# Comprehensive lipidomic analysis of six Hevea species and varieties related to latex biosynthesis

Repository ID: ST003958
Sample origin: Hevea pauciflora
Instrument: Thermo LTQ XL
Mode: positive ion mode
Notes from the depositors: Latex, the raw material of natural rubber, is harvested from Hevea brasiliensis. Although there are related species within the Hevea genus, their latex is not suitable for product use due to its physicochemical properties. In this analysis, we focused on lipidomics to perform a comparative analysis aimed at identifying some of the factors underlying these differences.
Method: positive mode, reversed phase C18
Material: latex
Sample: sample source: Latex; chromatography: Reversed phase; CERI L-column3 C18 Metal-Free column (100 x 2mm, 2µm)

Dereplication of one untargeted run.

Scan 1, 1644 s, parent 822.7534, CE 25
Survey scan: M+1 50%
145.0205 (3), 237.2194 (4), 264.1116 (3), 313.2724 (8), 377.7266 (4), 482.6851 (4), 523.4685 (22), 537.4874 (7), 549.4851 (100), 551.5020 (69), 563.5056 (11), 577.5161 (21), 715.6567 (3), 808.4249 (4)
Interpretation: [M+NH4]+ of TG 48:1, C51H96O6 (rule-based lipid annotation).
Peak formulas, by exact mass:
  237.2194: C16H29O+
  313.2724: C19H37O3+
  523.4685: C33H63O4+
  549.4851: C35H65O4+
  551.5020: C35H67O4+
  577.5161: C37H69O4+

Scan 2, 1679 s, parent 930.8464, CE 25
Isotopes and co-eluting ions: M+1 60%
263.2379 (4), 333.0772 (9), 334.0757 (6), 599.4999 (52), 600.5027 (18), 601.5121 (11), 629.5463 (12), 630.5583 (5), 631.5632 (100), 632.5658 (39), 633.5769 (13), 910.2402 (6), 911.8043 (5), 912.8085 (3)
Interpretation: Likely formula C59H108O6 ([M+NH4]+, ion C59H112NO6+). Class: Glycerolipids. Estimated probability 0.98.
Peak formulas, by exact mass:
  629.5463: C41H73O4+
  631.5632: C41H75O4+
  633.5769: C41H77O4+

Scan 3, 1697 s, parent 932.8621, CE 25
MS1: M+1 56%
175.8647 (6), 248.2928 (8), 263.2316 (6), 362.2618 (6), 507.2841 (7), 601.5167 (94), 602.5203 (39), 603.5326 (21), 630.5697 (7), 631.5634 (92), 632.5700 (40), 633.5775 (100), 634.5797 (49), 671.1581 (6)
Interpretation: Lipid: TG 56:2 (C59H110O6, [M+NH4]+).
Peak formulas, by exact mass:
  603.5326: C39H71O4+
  631.5634: C41H75O4+
  632.5700: C41H76O4+•
  633.5775: C41H77O4+

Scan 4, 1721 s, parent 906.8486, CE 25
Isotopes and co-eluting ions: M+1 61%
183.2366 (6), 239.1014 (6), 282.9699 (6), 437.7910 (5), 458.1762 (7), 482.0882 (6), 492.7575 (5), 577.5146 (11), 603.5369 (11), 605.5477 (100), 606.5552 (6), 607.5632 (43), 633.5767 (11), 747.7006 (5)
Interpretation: triacylglycerol; TG 54:1; C57H108O6; [M+NH4]+.
Peak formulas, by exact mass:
  577.5146: C37H69O4+
  605.5477: C39H73O4+
  607.5632: C39H75O4+
  633.5767: C41H77O4+
